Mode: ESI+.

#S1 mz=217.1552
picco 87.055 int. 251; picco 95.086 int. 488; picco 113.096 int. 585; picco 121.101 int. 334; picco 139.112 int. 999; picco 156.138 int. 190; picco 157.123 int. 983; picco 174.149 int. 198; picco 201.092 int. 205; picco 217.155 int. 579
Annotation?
Tentative composition C10H21N2O3+. Eluted at 190 s.
Peaks: m/z 217.155 C10H21N2O3+ (precursor); m/z 174.149 C9H20NO2+ loss of HNCO; m/z 157.123 C9H17O2+ loss of CH4N2O; m/z 156.138 C9H18NO+ loss of CH3NO2; m/z 139.112 C9H15O+ loss of CH6N2O2; m/z 121.101 C9H13+ loss of CH8N2O3; m/z 113.096 C7H13O+; m/z 95.086 C7H11+; m/z 87.055 C3H7N2O+

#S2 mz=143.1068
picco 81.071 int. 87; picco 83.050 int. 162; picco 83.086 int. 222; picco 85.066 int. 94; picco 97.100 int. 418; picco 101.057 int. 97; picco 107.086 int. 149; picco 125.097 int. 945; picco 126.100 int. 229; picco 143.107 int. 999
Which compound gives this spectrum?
C8H15O2+; most likely C8H14O2 as [M+H]+. No structure assigned. Eluted at 220 s.
Peaks: m/z 143.107 C8H15O2+ (precursor); m/z 125.097 C8H13O+ loss of H2O; m/z 107.086 C8H11+ loss of 2 H2O; m/z 97.100 C7H13+ loss of CH2O2; m/z 85.066 C5H9O+ loss of C3H6O; m/z 83.086 C6H11+ loss of C2H4O2; m/z 83.050 C5H7O+ loss of C3H8O; m/z 81.071 C6H9+ loss of C2H6O2
Chance of each structure for C8H14O2 [M+H]+: CCCC1CCCC(=O)O1 0.38; gamma-Octanolactone, CCCCC1CCC(=O)O1 0.12; other 0.50

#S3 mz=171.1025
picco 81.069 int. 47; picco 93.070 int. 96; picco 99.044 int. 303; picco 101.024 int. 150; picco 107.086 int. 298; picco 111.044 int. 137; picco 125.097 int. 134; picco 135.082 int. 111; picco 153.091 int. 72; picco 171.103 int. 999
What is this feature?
Ion formula C9H15O3+; adduct and structure open. Eluted at 262 s.
Peaks: m/z 171.103 C9H15O3+ (precursor); m/z 153.091 C9H13O2+ loss of H2O; m/z 125.097 C8H13O+ loss of CH2O2; m/z 111.044 C6H7O2+ loss of C3H8O; m/z 107.086 C8H11+ loss of CH2O2 + H2O; m/z 101.024 C4H5O3+ loss of C5H10; m/z 99.044 C5H7O2+ loss of C4H8O; m/z 93.070 C7H9+ loss of C2H6O3; m/z 81.069 C6H9+ loss of C3H6O3

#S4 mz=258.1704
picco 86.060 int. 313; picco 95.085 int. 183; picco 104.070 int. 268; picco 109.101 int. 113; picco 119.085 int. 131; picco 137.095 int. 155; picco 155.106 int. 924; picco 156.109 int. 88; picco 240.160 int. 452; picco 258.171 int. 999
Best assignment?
C13H24NO4+; most likely C13H23NO4 as [M+H]+. No structure assigned. Eluted at 230 s.
Peaks: m/z 258.171 C13H24NO4+ (precursor); m/z 240.160 C13H22NO3+ loss of H2O; m/z 155.106 C9H15O2+; m/z 137.095 C9H13O+; m/z 119.085 C9H11+; m/z 109.101 C8H13+; m/z 104.070 C4H10NO2+; m/z 95.085 C7H11+; m/z 86.060 C4H8NO+

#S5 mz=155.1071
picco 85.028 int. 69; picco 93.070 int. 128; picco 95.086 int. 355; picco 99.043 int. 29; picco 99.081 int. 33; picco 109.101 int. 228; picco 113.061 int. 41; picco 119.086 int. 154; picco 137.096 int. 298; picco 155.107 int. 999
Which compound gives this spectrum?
Ion formula C9H15O2+; adduct and structure open. Eluted at 235 s.
Peaks: m/z 155.107 C9H15O2+ (precursor); m/z 137.096 C9H13O+ loss of H2O; m/z 119.086 C9H11+ loss of 2 H2O; m/z 113.061 C6H9O2+ loss of C3H6; m/z 109.101 C8H13+ loss of CH2O2; m/z 99.081 C6H11O+ loss of C3H4O; m/z 95.086 C7H11+ loss of C2H4O2; m/z 93.070 C7H9+ loss of C2H6O2; m/z 85.028 C4H5O2+ loss of C5H10

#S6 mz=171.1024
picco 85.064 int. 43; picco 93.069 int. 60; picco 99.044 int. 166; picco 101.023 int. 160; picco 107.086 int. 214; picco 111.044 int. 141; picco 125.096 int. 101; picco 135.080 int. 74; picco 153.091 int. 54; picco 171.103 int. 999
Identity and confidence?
Ion formula C9H15O3+; adduct and structure open. Eluted at 263 s.
Peaks: m/z 171.103 C9H15O3+ (precursor); m/z 153.091 C9H13O2+ loss of H2O; m/z 135.080 C9H11O+ loss of 2 H2O; m/z 125.096 C8H13O+ loss of CH2O2; m/z 111.044 C6H7O2+ loss of C3H8O; m/z 107.086 C8H11+ loss of CH2O2 + H2O; m/z 101.023 C4H5O3+ loss of C5H10; m/z 99.044 C5H7O2+ loss of C4H8O; m/z 93.069 C7H9+ loss of C2H6O3; m/z 85.064 C5H9O+ loss of C4H6O2

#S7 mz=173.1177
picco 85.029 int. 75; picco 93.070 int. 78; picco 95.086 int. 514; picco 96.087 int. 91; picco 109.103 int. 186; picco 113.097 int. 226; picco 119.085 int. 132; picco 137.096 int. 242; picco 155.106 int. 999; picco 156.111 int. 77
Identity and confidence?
C9H17O3+; most likely C9H16O3 as [M+H]+. No structure assigned. Eluted at 232 s.
Peaks: m/z 155.106 C9H15O2+ loss of H2O; m/z 137.096 C9H13O+ loss of 2 H2O; m/z 119.085 C9H11+ loss of 3 H2O; m/z 113.097 C7H13O+ loss of C2H4O2; m/z 95.086 C7H11+ loss of C2H6O3; m/z 93.070 C7H9+ loss of C2H8O3; m/z 85.029 C4H5O2+ loss of C5H12O
Chance of each structure for C9H16O3 [M+H]+: 4-oxononanoic acid, CCCCCC(=O)CCC(=O)O 0.19; 6-(2-hydroxybutyl)oxan-2-one, CCC(O)CC1CCCC(=O)O1 0.06; other 0.75

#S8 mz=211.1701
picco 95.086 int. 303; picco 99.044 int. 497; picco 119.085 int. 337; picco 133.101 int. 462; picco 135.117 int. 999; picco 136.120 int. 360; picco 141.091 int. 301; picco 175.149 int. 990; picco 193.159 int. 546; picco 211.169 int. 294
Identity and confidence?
C13H23O2+; most likely C13H22O2 as [M+H]+. No structure assigned. Eluted at 256 s.
Peaks: m/z 211.169 C13H23O2+ (precursor); m/z 193.159 C13H21O+ loss of H2O; m/z 175.149 C13H19+ loss of 2 H2O; m/z 141.091 C8H13O2+ loss of C5H10; m/z 135.117 C10H15+ loss of C3H8O2; m/z 133.101 C10H13+ loss of C3H10O2; m/z 99.044 C5H7O2+; m/z 95.086 C7H11+

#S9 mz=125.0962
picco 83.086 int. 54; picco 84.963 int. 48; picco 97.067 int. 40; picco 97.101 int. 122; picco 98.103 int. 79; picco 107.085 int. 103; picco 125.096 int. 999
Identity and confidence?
Ion formula C8H13O+; adduct and structure open. Eluted at 222 s.
Peaks: m/z 125.096 C8H13O+ (precursor); m/z 107.085 C8H11+ loss of H2O; m/z 97.101 C7H13+ loss of CO; m/z 83.086 C6H11+ loss of C2H2O

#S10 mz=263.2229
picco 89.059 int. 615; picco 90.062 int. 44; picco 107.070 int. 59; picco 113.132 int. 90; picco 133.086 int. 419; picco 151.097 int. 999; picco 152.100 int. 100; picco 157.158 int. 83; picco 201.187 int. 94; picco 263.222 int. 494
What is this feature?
C14H31O4+; most likely C14H30O4 as [M+H]+. No structure assigned. Eluted at 325 s.
Peaks: m/z 263.222 C14H31O4+ (precursor); m/z 157.158 C10H21O+; m/z 151.097 C6H15O4+; m/z 113.132 C8H17+; m/z 107.070 C4H11O3+
Chance of each structure for C14H30O4 [M+H]+: 2-[2-(2-octoxyethoxy)ethoxy]ethanol, CCCCCCCCOCCOCCOCCO 0.50; 2-[2-[2-(2-ethylhexoxy)ethoxy]ethoxy]ethanol, CCCCC(CC)COCCOCCOCCO 0.04; other 0.46

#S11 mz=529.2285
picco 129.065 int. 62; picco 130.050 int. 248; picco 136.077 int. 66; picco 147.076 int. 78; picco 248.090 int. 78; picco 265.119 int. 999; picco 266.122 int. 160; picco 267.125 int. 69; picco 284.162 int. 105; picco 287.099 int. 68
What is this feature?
Ion formula C26H33N4O8+; adduct and structure open. Class: Carboxylic acids and derivatives. Eluted at 154 s.
Peaks: m/z 287.099 C10H15N4O6+; m/z 265.119 C13H17N2O4+; m/z 147.076 C5H11N2O3+; m/z 136.077 C8H10NO+; m/z 130.050 C5H8NO3+; m/z 129.065 C5H9N2O2+

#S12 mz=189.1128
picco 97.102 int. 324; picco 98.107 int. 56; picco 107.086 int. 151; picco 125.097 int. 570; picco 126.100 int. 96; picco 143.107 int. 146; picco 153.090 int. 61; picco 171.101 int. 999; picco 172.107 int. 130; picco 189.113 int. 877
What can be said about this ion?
[M+H]+, C9H16O4, O=C(O)CCCCCCCC(=O)O, Azelaic acid [level 2]. Eluted at 207 s.
Peaks: m/z 189.113 C9H17O4+ (precursor); m/z 171.101 C9H15O3+ loss of H2O; m/z 153.090 C9H13O2+ loss of 2 H2O; m/z 143.107 C8H15O2+ loss of CH2O2; m/z 125.097 C8H13O+ loss of CH2O2 + H2O; m/z 107.086 C8H11+ loss of CH6O4; m/z 97.102 C7H13+ loss of C2H4O4

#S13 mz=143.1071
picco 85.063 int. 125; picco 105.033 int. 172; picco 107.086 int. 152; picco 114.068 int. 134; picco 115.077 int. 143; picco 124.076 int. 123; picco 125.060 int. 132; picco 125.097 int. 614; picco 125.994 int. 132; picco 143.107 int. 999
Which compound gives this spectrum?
C8H15O2+; most likely C8H14O2 as [M+H]+. No structure assigned. Eluted at 149 s.
Peaks: m/z 143.107 C8H15O2+ (precursor); m/z 125.097 C8H13O+ loss of H2O; m/z 107.086 C8H11+ loss of 2 H2O
Chance of each structure for C8H14O2 [M+H]+: 1,5-dimethyl-6,7-dioxabicyclo[3.2.1]octane, CC12CCCC(C)(C1)OO2 0.30; CCCC1CCCC(=O)O1 0.17; 9-oxabicyclo[3.3.1]nonan-2-ol, OC1CCC2CCCC1O2 0.06; other 0.47

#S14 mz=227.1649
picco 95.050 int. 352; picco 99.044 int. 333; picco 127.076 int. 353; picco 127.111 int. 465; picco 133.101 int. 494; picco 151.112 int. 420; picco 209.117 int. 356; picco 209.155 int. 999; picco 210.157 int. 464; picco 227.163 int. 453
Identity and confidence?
Ion formula C13H23O3+; adduct and structure open. Eluted at 189 s.
Peaks: m/z 227.163 C13H23O3+ (precursor); m/z 209.155 C13H21O2+ loss of H2O; m/z 151.112 C10H15O+ loss of C3H8O2; m/z 133.101 C10H13+ loss of C3H10O3; m/z 127.111 C8H15O+; m/z 127.076 C7H11O2+; m/z 99.044 C5H7O2+; m/z 95.050 C6H7O+

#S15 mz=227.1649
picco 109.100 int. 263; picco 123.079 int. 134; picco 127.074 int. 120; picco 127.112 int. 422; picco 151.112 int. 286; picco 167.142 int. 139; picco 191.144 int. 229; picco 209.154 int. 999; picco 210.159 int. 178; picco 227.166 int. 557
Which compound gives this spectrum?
Ion formula C13H23O3+; adduct and structure open. Eluted at 194 s.
Peaks: m/z 227.166 C13H23O3+ (precursor); m/z 209.154 C13H21O2+ loss of H2O; m/z 191.144 C13H19O+ loss of 2 H2O; m/z 151.112 C10H15O+ loss of C3H8O2; m/z 127.112 C8H15O+; m/z 123.079 C8H11O+

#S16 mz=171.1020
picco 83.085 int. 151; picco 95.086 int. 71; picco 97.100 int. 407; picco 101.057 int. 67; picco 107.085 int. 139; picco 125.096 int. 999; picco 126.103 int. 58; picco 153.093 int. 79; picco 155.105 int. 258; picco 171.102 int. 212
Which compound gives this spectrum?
Ion formula C9H15O3+; adduct and structure open. Eluted at 207 s.
Peaks: m/z 171.102 C9H15O3+ (precursor); m/z 125.096 C8H13O+ loss of CH2O2; m/z 107.085 C8H11+ loss of CH2O2 + H2O; m/z 97.100 C7H13+ loss of C2H2O3; m/z 95.086 C7H11+ loss of C2H4O3; m/z 83.085 C6H11+ loss of C3H4O3

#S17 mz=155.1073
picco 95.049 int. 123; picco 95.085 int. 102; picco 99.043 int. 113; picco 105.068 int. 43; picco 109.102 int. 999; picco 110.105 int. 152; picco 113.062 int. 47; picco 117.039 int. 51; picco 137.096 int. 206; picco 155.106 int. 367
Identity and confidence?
C9H15O2+; most likely C9H14O2 as [M+H]+. No structure assigned. Eluted at 280 s.
Peaks: m/z 155.106 C9H15O2+ (precursor); m/z 137.096 C9H13O+ loss of H2O; m/z 109.102 C8H13+ loss of CH2O2; m/z 99.043 C5H7O2+ loss of C4H8; m/z 95.085 C7H11+ loss of C2H4O2; m/z 95.049 C6H7O+ loss of C3H8O
Chance of each structure for C9H14O2 [M+H]+: 2-nonen-4-olide, CCCCCC1C=CC(=O)O1 0.43; 2-butan-2-yl-2,3-dihydropyran-6-one, CCC(C)C1CC=CC(=O)O1 0.05; 2-butyl-3-methyl-2H-furan-5-one, CCCCC1OC(=O)C=C1C 0.03; other 0.49

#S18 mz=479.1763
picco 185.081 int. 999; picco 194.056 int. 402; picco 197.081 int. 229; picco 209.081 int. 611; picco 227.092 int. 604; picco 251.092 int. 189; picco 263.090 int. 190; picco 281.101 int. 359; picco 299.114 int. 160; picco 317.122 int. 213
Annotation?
C20H30O13, [M+H]+: Kelampayoside A or an isomer (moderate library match). COc1cc(OC2OC(COC3OCC(O)(CO)C3O)C(O)C(O)C2O)cc(OC)c1OC. Eluted at 164 s.
Peaks: m/z 299.114 C14H19O7+; m/z 281.101 C14H17O6+; m/z 251.092 C13H15O5+; m/z 227.092 C11H15O5+; m/z 209.081 C11H13O4+; m/z 197.081 C10H13O4+; m/z 194.056 C10H10O4+•; m/z 185.081 C9H13O4+

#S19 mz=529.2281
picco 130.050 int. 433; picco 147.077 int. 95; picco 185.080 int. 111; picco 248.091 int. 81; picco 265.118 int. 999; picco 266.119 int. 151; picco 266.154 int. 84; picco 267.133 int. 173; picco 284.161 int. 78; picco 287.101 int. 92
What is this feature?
Ion formula C26H33N4O8+; adduct and structure open. Eluted at 152 s.
Peaks: m/z 284.161 C13H22N3O4+; m/z 267.133 C13H19N2O4+; m/z 266.154 C18H20NO+; m/z 265.118 C13H17N2O4+; m/z 147.077 C5H11N2O3+; m/z 130.050 C5H8NO3+

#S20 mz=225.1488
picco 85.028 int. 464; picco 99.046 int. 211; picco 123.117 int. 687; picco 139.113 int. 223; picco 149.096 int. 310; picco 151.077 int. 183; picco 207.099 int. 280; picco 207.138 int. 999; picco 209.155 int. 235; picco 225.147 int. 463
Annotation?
Ion formula C13H21O3+; adduct and structure open. Eluted at 173 s.
Peaks: m/z 225.147 C13H21O3+ (precursor); m/z 207.138 C13H19O2+ loss of H2O; m/z 149.096 C10H13O+ loss of C3H8O2; m/z 139.113 C9H15O+ loss of C4H6O2; m/z 123.117 C9H15+; m/z 85.028 C4H5O2+

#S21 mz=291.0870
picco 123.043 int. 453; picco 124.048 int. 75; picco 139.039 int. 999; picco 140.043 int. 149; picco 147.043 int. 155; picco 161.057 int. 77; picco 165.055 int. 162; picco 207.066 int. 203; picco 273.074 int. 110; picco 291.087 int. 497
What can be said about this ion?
Ion formula C15H15O6+; adduct and structure open. Class: Flavonoids. Eluted at 154 s.
Peaks: m/z 291.087 C15H15O6+ (precursor); m/z 273.074 C15H13O5+ loss of H2O; m/z 207.066 C11H11O4+ loss of C4H4O2; m/z 165.055 C9H9O3+; m/z 147.043 C9H7O2+; m/z 139.039 C7H7O3+; m/z 123.043 C7H7O2+
Chance of each structure for C15H14O6 [M+H]+: epicatechin, Oc1cc(O)c2c(c1)OC(c1ccc(O)c(O)c1)C(O)C2 0.24; 2-(2,3-dihydroxyphenyl)-3,4-dihydro-2H-chromene-3,5,7-triol, Oc1cc(O)c2c(c1)OC(c1cccc(O)c1O)C(O)C2 0.07; other 0.69

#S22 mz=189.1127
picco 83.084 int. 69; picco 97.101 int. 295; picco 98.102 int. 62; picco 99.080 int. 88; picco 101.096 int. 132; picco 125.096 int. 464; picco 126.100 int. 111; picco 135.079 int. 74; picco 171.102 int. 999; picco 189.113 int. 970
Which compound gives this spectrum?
Level 3: C9H16O4 | [M+H]+ | Azelaic acid or isomer | O=C(O)CCCCCCCC(=O)O. Eluted at 204 s.
Peaks: m/z 189.113 C9H17O4+ (precursor); m/z 171.102 C9H15O3+ loss of H2O; m/z 125.096 C8H13O+ loss of CH2O2 + H2O; m/z 101.096 C6H13O+ loss of C3H4O3; m/z 97.101 C7H13+ loss of C2H4O4

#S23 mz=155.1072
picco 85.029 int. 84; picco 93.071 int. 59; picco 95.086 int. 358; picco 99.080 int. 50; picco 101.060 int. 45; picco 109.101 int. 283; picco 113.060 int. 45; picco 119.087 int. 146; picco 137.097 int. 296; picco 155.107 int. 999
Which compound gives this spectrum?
Ion formula C9H15O2+; adduct and structure open. Eluted at 232 s.
Peaks: m/z 155.107 C9H15O2+ (precursor); m/z 137.097 C9H13O+ loss of H2O; m/z 113.060 C6H9O2+ loss of C3H6; m/z 109.101 C8H13+ loss of CH2O2; m/z 101.060 C5H9O2+ loss of C4H6; m/z 99.080 C6H11O+ loss of C3H4O; m/z 95.086 C7H11+ loss of C2H4O2; m/z 93.071 C7H9+ loss of C2H6O2; m/z 85.029 C4H5O2+ loss of C5H10

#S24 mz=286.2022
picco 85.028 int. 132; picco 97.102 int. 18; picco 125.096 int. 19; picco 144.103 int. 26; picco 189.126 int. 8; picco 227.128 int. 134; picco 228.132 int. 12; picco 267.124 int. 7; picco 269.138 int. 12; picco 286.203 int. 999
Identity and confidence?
acylcarnitine; CAR 8:1; C15H27NO4; [M+H]+. Double-bond position and branching are not determined. Eluted at 207 s.
Peaks: m/z 286.203 C15H28NO4+ (precursor); m/z 227.128 C12H19O4+ loss of C3H9N; m/z 189.126 C13H17O+ loss of C2H11NO3; m/z 144.103 C7H14NO2+; m/z 125.096 C8H13O+; m/z 97.102 C7H13+; m/z 85.028 C4H5O2+

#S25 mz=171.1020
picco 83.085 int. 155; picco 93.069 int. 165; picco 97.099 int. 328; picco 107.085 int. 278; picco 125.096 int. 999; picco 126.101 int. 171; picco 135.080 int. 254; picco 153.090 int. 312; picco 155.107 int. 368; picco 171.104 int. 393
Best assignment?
Ion formula C9H15O3+; adduct and structure open. Eluted at 205 s.
Peaks: m/z 171.104 C9H15O3+ (precursor); m/z 153.090 C9H13O2+ loss of H2O; m/z 135.080 C9H11O+ loss of 2 H2O; m/z 125.096 C8H13O+ loss of CH2O2; m/z 107.085 C8H11+ loss of CH2O2 + H2O; m/z 93.069 C7H9+ loss of C2H6O3; m/z 83.085 C6H11+ loss of C3H4O3

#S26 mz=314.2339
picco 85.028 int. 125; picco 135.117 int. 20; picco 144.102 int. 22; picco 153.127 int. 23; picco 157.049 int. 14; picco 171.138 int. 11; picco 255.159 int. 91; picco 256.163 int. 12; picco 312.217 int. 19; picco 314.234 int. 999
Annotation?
Fragments are those of a acylcarnitine. Mass fits CAR 10:1, C17H31NO4, as [M+H]+. The chain is known only by its carbons and double bonds. Eluted at 256 s.
Peaks: m/z 314.234 C17H32NO4+ (precursor); m/z 255.159 C14H23O4+ loss of C3H9N; m/z 171.138 C10H19O2+; m/z 157.049 C7H9O4+; m/z 153.127 C10H17O+; m/z 144.102 C7H14NO2+; m/z 135.117 C10H15+; m/z 85.028 C4H5O2+

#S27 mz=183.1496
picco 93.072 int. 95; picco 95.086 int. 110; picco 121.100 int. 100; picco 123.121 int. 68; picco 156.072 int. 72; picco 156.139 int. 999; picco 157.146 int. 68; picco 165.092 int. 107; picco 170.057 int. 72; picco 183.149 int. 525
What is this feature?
C10H19N2O+; most likely C10H18N2O as [M+H]+. No structure assigned. Eluted at 244 s.
Peaks: m/z 183.149 C10H19N2O+ (precursor); m/z 156.139 C9H18NO+ loss of HCN; m/z 121.100 C9H13+ loss of CH6N2O; m/z 95.086 C7H11+ loss of C3H8N2O

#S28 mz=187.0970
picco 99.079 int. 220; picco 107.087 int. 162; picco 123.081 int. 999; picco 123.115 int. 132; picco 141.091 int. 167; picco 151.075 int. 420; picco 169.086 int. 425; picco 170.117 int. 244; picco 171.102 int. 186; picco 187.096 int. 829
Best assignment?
C9H15O4+; most likely C9H14O4 as [M+H]+. No structure assigned. Eluted at 178 s.
Peaks: m/z 187.096 C9H15O4+ (precursor); m/z 169.086 C9H13O3+ loss of H2O; m/z 151.075 C9H11O2+ loss of 2 H2O; m/z 141.091 C8H13O2+ loss of CH2O2; m/z 123.081 C8H11O+ loss of CH2O2 + H2O; m/z 107.087 C8H11+ loss of CH4O4

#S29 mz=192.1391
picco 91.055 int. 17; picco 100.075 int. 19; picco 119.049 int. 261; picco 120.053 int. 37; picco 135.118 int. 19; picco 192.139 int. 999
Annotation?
Ion formula C12H18NO+; adduct and structure open. Eluted at 273 s.
Peaks: m/z 192.139 C12H18NO+ (precursor); m/z 135.118 C10H15+ loss of C2H3NO; m/z 119.049 C8H7O+ loss of C4H11N; m/z 100.075 C5H10NO+ loss of C7H8; m/z 91.055 C7H7+

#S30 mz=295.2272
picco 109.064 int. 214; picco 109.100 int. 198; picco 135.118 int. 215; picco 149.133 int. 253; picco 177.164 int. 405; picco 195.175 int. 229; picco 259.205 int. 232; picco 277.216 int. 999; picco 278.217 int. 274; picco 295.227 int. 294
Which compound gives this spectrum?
Ion formula C18H31O3+; adduct and structure open. Eluted at 300 s.
Peaks: m/z 295.227 C18H31O3+ (precursor); m/z 277.216 C18H29O2+ loss of H2O; m/z 259.205 C18H27O+ loss of 2 H2O; m/z 195.175 C13H23O+; m/z 177.164 C13H21+; m/z 149.133 C11H17+; m/z 109.100 C8H13+; m/z 109.064 C7H9O+

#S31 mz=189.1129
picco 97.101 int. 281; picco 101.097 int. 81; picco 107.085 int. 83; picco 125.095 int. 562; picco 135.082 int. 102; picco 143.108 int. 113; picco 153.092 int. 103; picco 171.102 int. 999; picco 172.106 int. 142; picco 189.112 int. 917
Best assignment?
Level 2: Azelaic acid | C9H16O4 | [M+H]+ | C(CCCCCCC(=O)O)C(=O)O In shorthand, FA 9:1;O2. Eluted at 206 s.
Peaks: m/z 189.112 C9H17O4+ (precursor); m/z 171.102 C9H15O3+ loss of H2O; m/z 125.095 C8H13O+ loss of CH2O2 + H2O; m/z 107.085 C8H11+ loss of CH6O4; m/z 101.097 C6H13O+ loss of C3H4O3; m/z 97.101 C7H13+ loss of C2H4O4

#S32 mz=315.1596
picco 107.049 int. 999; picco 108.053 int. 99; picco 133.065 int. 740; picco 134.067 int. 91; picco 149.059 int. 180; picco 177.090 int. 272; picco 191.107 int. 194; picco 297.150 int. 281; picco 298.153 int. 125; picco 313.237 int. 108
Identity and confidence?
Ion formula C19H23O4+; adduct and structure open. Eluted at 214 s.
Peaks: m/z 297.150 C19H21O3+ loss of H2O; m/z 191.107 C12H15O2+; m/z 177.090 C11H13O2+; m/z 149.059 C9H9O2+; m/z 133.065 C9H9O+; m/z 107.049 C7H7O+

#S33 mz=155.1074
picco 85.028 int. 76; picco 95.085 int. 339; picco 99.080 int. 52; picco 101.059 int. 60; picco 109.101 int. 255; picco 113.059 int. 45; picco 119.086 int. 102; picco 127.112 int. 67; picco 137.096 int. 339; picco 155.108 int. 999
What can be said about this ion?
Ion formula C9H15O2+; adduct and structure open. Eluted at 234 s.
Peaks: m/z 155.108 C9H15O2+ (precursor); m/z 137.096 C9H13O+ loss of H2O; m/z 127.112 C8H15O+ loss of CO; m/z 119.086 C9H11+ loss of 2 H2O; m/z 113.059 C6H9O2+ loss of C3H6; m/z 109.101 C8H13+ loss of CH2O2; m/z 101.059 C5H9O2+ loss of C4H6; m/z 99.080 C6H11O+ loss of C3H4O; m/z 95.085 C7H11+ loss of C2H4O2; m/z 85.028 C4H5O2+ loss of C5H10

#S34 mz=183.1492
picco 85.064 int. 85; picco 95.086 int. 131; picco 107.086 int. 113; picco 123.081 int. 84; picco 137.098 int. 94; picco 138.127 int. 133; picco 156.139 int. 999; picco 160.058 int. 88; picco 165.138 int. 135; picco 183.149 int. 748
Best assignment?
C10H19N2O+; most likely C10H18N2O as [M+H]+. No structure assigned. Eluted at 277 s.
Peaks: m/z 183.149 C10H19N2O+ (precursor); m/z 165.138 C10H17N2+ loss of H2O; m/z 156.139 C9H18NO+ loss of HCN; m/z 138.127 C9H16N+ loss of CH3NO; m/z 123.081 C8H11O+ loss of C2H8N2; m/z 107.086 C8H11+ loss of C2H8N2O; m/z 95.086 C7H11+ loss of C3H8N2O; m/z 85.064 C5H9O+ loss of C5H10N2

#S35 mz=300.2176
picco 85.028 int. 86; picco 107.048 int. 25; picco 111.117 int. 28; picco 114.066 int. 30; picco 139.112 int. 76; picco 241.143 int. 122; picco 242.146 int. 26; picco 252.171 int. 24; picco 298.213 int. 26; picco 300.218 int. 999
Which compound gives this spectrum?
Level 3: CAR 9:1 | C16H29NO4 | [M+H]+. The chain is known only by its carbons and double bonds. Eluted at 229 s.
Peaks: m/z 300.218 C16H30NO4+ (precursor); m/z 252.171 C15H24O3+•; m/z 241.143 C13H21O4+ loss of C3H9N; m/z 139.112 C9H15O+; m/z 111.117 C8H15+; m/z 85.028 C4H5O2+

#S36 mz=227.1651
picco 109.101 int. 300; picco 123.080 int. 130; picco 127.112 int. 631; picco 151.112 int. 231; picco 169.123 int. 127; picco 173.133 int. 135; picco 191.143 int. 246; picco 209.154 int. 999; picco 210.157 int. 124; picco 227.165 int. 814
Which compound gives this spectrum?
Ion formula C13H23O3+; adduct and structure open. Eluted at 199 s.
Peaks: m/z 227.165 C13H23O3+ (precursor); m/z 209.154 C13H21O2+ loss of H2O; m/z 191.143 C13H19O+ loss of 2 H2O; m/z 173.133 C13H17+ loss of 3 H2O; m/z 169.123 C10H17O2+ loss of C3H6O; m/z 151.112 C10H15O+ loss of C3H8O2; m/z 127.112 C8H15O+; m/z 123.080 C8H11O+; m/z 109.101 C8H13+

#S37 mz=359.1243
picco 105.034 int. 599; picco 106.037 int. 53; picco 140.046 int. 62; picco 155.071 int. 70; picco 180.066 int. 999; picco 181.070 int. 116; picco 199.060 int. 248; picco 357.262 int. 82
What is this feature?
Ion formula C18H19N2O6+; adduct and structure open. Eluted at 148 s.
Peaks: m/z 199.060 C9H11O5+; m/z 180.066 C9H10NO3+; m/z 155.071 C8H11O3+; m/z 105.034 C7H5O+

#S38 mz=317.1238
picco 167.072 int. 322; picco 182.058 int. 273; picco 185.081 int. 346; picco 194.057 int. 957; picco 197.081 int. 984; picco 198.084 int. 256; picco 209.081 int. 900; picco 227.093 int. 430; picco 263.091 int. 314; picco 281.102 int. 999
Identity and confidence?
Ion formula C14H21O8+; adduct and structure open. May be an in-source fragment. Eluted at 164 s.
Peaks: m/z 281.102 C14H17O6+ loss of 2 H2O; m/z 263.091 C14H15O5+ loss of 3 H2O; m/z 227.093 C11H15O5+ loss of C3H6O3; m/z 209.081 C11H13O4+; m/z 197.081 C10H13O4+; m/z 194.057 C10H10O4+•; m/z 185.081 C9H13O4+; m/z 182.058 C9H10O4+•

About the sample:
Listed for the study as a whole: Homo sapiens, environmental samples
Instrument: maXis
Preparation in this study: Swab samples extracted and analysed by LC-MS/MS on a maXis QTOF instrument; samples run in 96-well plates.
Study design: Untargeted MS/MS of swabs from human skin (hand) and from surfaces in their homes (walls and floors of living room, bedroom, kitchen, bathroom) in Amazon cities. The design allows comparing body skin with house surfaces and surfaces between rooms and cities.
Material: house floor surface
Dataset: Amazon skin and environmental samples
Repository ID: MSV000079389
